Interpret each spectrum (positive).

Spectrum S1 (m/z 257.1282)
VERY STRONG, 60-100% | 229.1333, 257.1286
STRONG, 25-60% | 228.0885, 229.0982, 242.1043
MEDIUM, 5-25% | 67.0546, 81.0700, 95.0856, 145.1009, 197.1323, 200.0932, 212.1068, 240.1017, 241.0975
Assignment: The ion is C15H17N2O2+. Eluted at 4.3 min.
Annotated peaks: 67.0546 C5H7+ (C10H10N2O2 lost) | 81.0700 C6H9+ (C9H8N2O2 lost) | 95.0856 C7H11+ (C8H6N2O2 lost) | 145.1009 C11H13+ (C4H4N2O2 lost) | 212.1068 C14H14NO+ (CH3NO lost) | 228.0885 C13H12N2O2+• | 229.1333 C14H17N2O+ (CO lost) | 240.1017 C15H14NO2+ (NH3 lost) | 241.0975 C14H13N2O2+ (CH4 lost) | 242.1043 C14H14N2O2+• | 257.1286 precursor

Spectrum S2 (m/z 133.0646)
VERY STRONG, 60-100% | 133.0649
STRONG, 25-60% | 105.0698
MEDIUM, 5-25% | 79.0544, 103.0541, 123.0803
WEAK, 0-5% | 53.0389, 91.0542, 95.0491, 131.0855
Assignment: The ion is C9H9O+. Eluted at 4.2 min.
Annotated peaks: 79.0544 C6H7+ (C3H2O lost) | 91.0542 C7H7+ (C2H2O lost) | 103.0541 C8H7+ (CH2O lost) | 105.0698 C8H9+ (CO lost) | 133.0649 precursor

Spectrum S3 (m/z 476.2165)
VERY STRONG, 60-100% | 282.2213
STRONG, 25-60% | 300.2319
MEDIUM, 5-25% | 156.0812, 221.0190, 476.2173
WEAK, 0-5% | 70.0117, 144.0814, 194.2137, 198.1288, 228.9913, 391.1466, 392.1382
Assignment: No confident match or formula. Eluted at 4.3 min.

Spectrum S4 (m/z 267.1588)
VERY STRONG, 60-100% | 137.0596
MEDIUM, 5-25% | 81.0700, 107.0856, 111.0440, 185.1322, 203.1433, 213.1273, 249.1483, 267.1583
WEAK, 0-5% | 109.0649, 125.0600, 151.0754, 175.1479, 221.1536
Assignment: The ion is C15H23O4+. Eluted at 4.3 min.
Annotated peaks: 81.0700 C6H9+ (C9H14O4 lost) | 107.0856 C8H11+ (C7H12O4 lost) | 109.0649 C7H9O+ (C8H14O3 lost) | 111.0440 C6H7O2+ (C9H16O2 lost) | 125.0600 C7H9O2+ (C8H14O2 lost) | 137.0596 C8H9O2+ (C7H14O2 lost) | 151.0754 C9H11O2+ (C6H12O2 lost) | 175.1479 C13H19+ (C2H4O4 lost) | 185.1322 C14H17+ (CH6O4 lost) | 203.1433 C14H19O+ (CH2O2 + H2O lost) | 213.1273 C15H17O+ (3 H2O lost) | 221.1536 C14H21O2+ (CH2O2 lost) | 249.1483 C15H21O3+ (H2O lost) | 267.1583 precursor

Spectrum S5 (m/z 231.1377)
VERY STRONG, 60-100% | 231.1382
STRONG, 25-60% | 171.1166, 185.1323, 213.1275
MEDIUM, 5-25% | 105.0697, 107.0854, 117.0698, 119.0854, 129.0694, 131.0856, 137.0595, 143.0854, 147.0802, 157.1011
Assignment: Formula only (level 4): ion C15H19O2+; adduct uncertain. Eluted at 4.3 min.
Annotated peaks: 105.0697 C8H9+ (C7H10O2 lost) | 107.0854 C8H11+ (C7H8O2 lost) | 117.0698 C9H9+ (C6H10O2 lost) | 119.0854 C9H11+ (C6H8O2 lost) | 129.0694 C10H9+ (C5H10O2 lost) | 131.0856 C10H11+ (C5H8O2 lost) | 137.0595 C8H9O2+ (C7H10 lost) | 143.0854 C11H11+ (C4H8O2 lost) | 147.0802 C10H11O+ (C5H8O lost) | 157.1011 C12H13+ (C3H6O2 lost) | 171.1166 C13H15+ (C2H4O2 lost) | 185.1323 C14H17+ (CH2O2 lost) | 213.1275 C15H17O+ (H2O lost) | 231.1382 precursor

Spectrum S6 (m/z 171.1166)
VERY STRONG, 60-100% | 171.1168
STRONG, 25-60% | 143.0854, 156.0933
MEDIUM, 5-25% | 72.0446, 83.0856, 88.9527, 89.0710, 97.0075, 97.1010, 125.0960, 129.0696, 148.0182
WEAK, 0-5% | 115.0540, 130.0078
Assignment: The ion is C13H15+. Eluted at 4.2 min.
Annotated peaks: 83.0856 C6H11+ (C7H4 lost) | 115.0540 C9H7+ (C4H8 lost) | 129.0696 C10H9+ (C3H6 lost) | 143.0854 C11H11+ (C2H4 lost) | 156.0933 C12H12+• | 171.1168 precursor

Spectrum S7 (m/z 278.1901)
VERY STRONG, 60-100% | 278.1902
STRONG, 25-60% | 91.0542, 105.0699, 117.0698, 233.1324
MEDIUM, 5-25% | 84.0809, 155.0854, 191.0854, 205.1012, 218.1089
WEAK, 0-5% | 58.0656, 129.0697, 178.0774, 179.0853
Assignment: Level 2: Amitriptyline | C20H23N | [M+H]+ | CN(C)CCC=C1c2ccccc2CCc2ccccc21. Eluted at 4.4 min.
Annotated peaks: 58.0656 C3H8N+ dimethyliminium | 84.0809 C5H10N+ (C15H14 lost) | 91.0542 C7H7+ benzyl/tropylium | 105.0699 C8H9+ (C12H15N lost) | 117.0698 C9H9+ (C11H15N lost) | 129.0697 C10H9+ (C10H15N lost) | 155.0854 C12H11+ (C8H13N lost) | 179.0853 C14H11+ (C6H13N lost) | 191.0854 C15H11+ (C5H13N lost) | 205.1012 C16H13+ (C4H11N lost) | 218.1089 C17H14+• | 233.1324 C18H17+ (C2H7N lost) | 278.1902 precursor

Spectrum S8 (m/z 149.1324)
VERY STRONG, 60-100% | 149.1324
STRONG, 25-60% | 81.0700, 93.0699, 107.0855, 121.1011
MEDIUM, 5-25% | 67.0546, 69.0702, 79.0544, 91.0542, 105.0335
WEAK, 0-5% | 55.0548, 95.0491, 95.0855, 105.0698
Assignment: The ion is C11H17+. Eluted at 4.3 min.
Annotated peaks: 55.0548 C4H7+ (C7H10 lost) | 67.0546 C5H7+ (C6H10 lost) | 69.0702 C5H9+ (C6H8 lost) | 79.0544 C6H7+ (C5H10 lost) | 81.0700 C6H9+ (C5H8 lost) | 91.0542 C7H7+ (C4H10 lost) | 93.0699 C7H9+ (C4H8 lost) | 95.0855 C7H11+ (C4H6 lost) | 105.0698 C8H9+ (C3H8 lost) | 107.0855 C8H11+ (C3H6 lost) | 121.1011 C9H13+ (C2H4 lost) | 149.1324 precursor

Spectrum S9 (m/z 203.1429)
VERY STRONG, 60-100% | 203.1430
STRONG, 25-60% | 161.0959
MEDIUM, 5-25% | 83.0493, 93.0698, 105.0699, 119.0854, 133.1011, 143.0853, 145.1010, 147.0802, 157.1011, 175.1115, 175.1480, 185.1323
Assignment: The ion is C14H19O+. Eluted at 4.3 min.
Annotated peaks: 83.0493 C5H7O+ (C9H12 lost) | 93.0698 C7H9+ (C7H10O lost) | 105.0699 C8H9+ (C6H10O lost) | 119.0854 C9H11+ (C5H8O lost) | 133.1011 C10H13+ (C4H6O lost) | 143.0853 C11H11+ (C3H8O lost) | 145.1010 C11H13+ (C3H6O lost) | 147.0802 C10H11O+ (C4H8 lost) | 157.1011 C12H13+ (C2H6O lost) | 161.0959 C11H13O+ (C3H6 lost) | 175.1115 C12H15O+ (C2H4 lost) | 175.1480 C13H19+ (CO lost) | 185.1323 C14H17+ (H2O lost) | 203.1430 precursor

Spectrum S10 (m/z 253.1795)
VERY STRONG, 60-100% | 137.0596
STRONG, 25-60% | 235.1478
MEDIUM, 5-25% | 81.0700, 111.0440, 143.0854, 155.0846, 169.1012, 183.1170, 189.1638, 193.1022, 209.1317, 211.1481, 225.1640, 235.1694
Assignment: The ion is C15H25O3+. Eluted at 4.5 min.
Annotated peaks: 81.0700 C6H9+ (C9H16O3 lost) | 111.0440 C6H7O2+ (C9H18O lost) | 137.0596 C8H9O2+ (C7H16O lost) | 155.0846 C12H11+ (C3H14O3 lost) | 169.1012 C13H13+ (C2H12O3 lost) | 183.1170 C14H15+ (CH10O3 lost) | 189.1638 C14H21+ (CH2O2 + H2O lost) | 235.1694 C15H23O2+ (H2O lost)

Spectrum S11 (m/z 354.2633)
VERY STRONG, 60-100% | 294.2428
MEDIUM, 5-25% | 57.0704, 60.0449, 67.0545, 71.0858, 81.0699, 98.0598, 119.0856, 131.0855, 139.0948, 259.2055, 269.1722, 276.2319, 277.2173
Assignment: The ion is C20H36NO4+. Eluted at 4.5 min.
Annotated peaks: 57.0704 C4H9+ | 60.0449 C2H6NO+ | 67.0545 C5H7+ | 71.0858 C5H11+ | 81.0699 C6H9+ | 98.0598 C5H8NO+ | 119.0856 C9H11+ | 131.0855 C10H11+ | 259.2055 C18H27O+ (C2H9NO3 lost) | 276.2319 C18H30NO+ (C2H6O3 lost) | 294.2428 C18H32NO2+ (C2H4O2 lost)

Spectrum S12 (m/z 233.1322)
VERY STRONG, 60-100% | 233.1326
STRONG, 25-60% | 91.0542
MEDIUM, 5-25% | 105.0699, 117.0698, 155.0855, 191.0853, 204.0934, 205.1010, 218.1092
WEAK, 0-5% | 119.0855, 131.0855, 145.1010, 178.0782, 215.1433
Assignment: The ion is C18H17+. Eluted at 4.4 min.
Annotated peaks: 91.0542 C7H7+ (C11H10 lost) | 105.0699 C8H9+ (C10H8 lost) | 117.0698 C9H9+ (C9H8 lost) | 119.0855 C9H11+ (C9H6 lost) | 131.0855 C10H11+ (C8H6 lost) | 145.1010 C11H13+ (C7H4 lost) | 155.0855 C12H11+ (C6H6 lost) | 191.0853 C15H11+ (C3H6 lost) | 204.0934 C16H12+• | 205.1010 C16H13+ (C2H4 lost) | 218.1092 C17H14+• | 233.1326 precursor

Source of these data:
Source given for the study: environmental samples
MS platform: Q Exactive
Method: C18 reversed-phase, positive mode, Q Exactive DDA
Project: Earth Microbiome Project - EMP500 - Metabolomics v2 - Q-Exactive
Tags: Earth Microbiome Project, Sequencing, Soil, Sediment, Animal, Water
